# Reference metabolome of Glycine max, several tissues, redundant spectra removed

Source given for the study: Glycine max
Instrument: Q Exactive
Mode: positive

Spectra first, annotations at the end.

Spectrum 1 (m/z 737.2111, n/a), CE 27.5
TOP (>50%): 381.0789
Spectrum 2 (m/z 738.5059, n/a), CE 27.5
TOP (>50%): 597.4866 [C39H65O4+]
HIGH (20-50%): 67.0543 [C5H7+] 79.0541 [C6H7+] 81.0697 [C6H9+] 93.0697 [C7H9+] 95.0853 [C7H11+]
MID (5-20%): 55.0545 [C4H7+] 69.0699 [C5H9+] 91.0541 [C7H7+] 105.0697 [C8H9+] 107.0854 [C8H11+] 109.1010 [C8H13+] 121.1006 [C9H13+] 598.4886
Spectrum 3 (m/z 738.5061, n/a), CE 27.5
TOP (>50%): 67.0543 [C5H7+] 597.4861 [C39H65O4+]
HIGH (20-50%): 79.0541 [C6H7+] 81.0698 [C6H9+] 91.0540 [C7H7+] 93.0698 [C7H9+] 95.0853 [C7H11+]
MID (5-20%): 55.0545 [C4H7+] 69.0699 [C5H9+] 105.0695 [C8H9+] 107.0853 [C8H11+] 109.1008 [C8H13+] 119.0852 [C9H11+] 121.1008 [C9H13+]
Spectrum 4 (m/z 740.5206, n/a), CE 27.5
TOP (>50%): 67.0542 [C5H7+] 79.0540 [C6H7+] 81.0697 [C6H9+] 86.0963 [C5H12N+] 95.0853 [C7H11+] 184.0730 [C5H15NO4P+] 308.2943 [C20H38NO+] 599.5025 [C39H67O4+]
HIGH (20-50%): 55.0546 [C4H7+] 69.0698 [C5H9+] 93.0697 [C7H9+] 304.2632 [C20H34NO+] 557.4537 [C36H61O4+] 740.5270 [precursor]
Spectrum 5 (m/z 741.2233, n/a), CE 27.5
TOP (>50%): 127.0388 [C6H7O3+]
HIGH (20-50%): 97.0283 [C5H5O2+] 145.0283 [C9H5O2+] 177.0544 [C10H9O3+]
MID (5-20%): 85.0283 [C4H5O2+] 117.0333 [C8H5O+] 167.0339 [C8H7O4+] 291.0858 [C15H15O6+]
LOW (<5%): 103.0388 [C4H7O3+]
Spectrum 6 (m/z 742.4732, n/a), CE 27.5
TOP (>50%): 81.0697 [C6H9+] 95.0853 [C7H11+] 107.0854 [C8H11+] 109.1010 [C8H13+] 119.0854 [C9H11+] 121.1010 [C9H13+] 191.1792 [C14H23+] 423.3608 [C30H47O+]
HIGH (20-50%): 93.0696 [C7H9+] 105.0697 [C8H9+] 133.1009 [C10H13+] 135.1166 [C10H15+] 147.1167 [C11H15+] 159.1166 [C12H15+]
Spectrum 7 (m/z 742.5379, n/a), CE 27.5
TOP (>50%): 184.0731 [C5H15NO4P+]
HIGH (20-50%): 86.0963 [C5H12N+] 124.9996 [C2H6O4P+]
MID (5-20%): 60.0810 [C3H10N+]
LOW (<5%): 71.0729 742.5361 [precursor]
Spectrum 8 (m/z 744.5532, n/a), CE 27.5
TOP (>50%): 86.0963 [C5H12N+] 184.0730 [C5H15NO4P+]
HIGH (20-50%): 124.9996 [C2H6O4P+]
MID (5-20%): 60.0809 [C3H10N+] 71.0729
LOW (<5%): 98.9840 [H4O4P+]
Spectrum 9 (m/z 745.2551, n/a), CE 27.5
TOP (>50%): 127.0388 [C6H7O3+]
HIGH (20-50%): 97.0283 [C5H5O2+]
MID (5-20%): 85.0282 [C4H5O2+] 135.0802 [C9H11O+]
LOW (<5%): 103.0388 [C4H7O3+] 107.0853 [C8H11+]
Spectrum 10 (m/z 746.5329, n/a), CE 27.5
TOP (>50%): 86.0963 [C5H12N+] 184.0731 [C5H15NO4P+]
HIGH (20-50%): 124.9996 [C2H6O4P+]
MID (5-20%): 60.0809 [C3H10N+] 728.5212 [C40H75NO8P+ loss of H2O]
LOW (<5%): 71.0729 98.9840 [H4O4P+] 617.4487 729.4346
Spectrum 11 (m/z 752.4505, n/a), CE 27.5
TOP (>50%): 210.0581 222.0579 470.3436 587.3860
HIGH (20-50%): 57.0701 [C4H9+] 69.0698 [C5H9+] 159.0761 [C6H11N2O3+] 176.0700 [C10H10NO2+] 184.0728 [C4H11FN3O4+] 188.0697 193.0317 206.0633 323.1049 605.4015
Spectrum 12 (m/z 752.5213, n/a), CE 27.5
TOP (>50%): 86.0963 [C5H12N+] 184.0730 [C5H15NO4P+]
HIGH (20-50%): 124.9996 [C2H6O4P+]
MID (5-20%): 60.0809 [C3H10N+] 71.0730
LOW (<5%): 98.9839 [H4O4P+] 752.5136 [precursor]

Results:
1 (737.2111): Not annotated.
2 (738.5059): [M+H]+ of PE 36:5, C41H72NO8P (rule-based lipid annotation).
3 (738.5061): [M+H]+ of PE 36:5, C41H72NO8P (rule-based lipid annotation).
4 (740.5206): Ion formula C41H75NO8P+; adduct and structure open.
5 (741.2233): Ion C33H41O19+, likely [M+H]+ of C33H40O19; structure open.
6 (742.4732): Ion C39H68NO12+, likely [M+NH4]+ of C39H64O12; structure open.
7 (742.5379): Ion formula C41H77NO8P+; adduct and structure open.
8 (744.5532): Ion formula C41H79NO8P+; adduct and structure open. Class: Glycerophospholipids.
9 (745.2551): Ion formula probably C33H45O19+.
10 (746.5329): [M+H]+ of PC 32:2;O, C40H76NO9P.
11 (752.4505): Best formula C40H58FN7O6 as [M+H]+; not identified further.
12 (752.5213): [M+H]+ of PC 34:5, C42H74NO8P (rule-based lipid annotation).
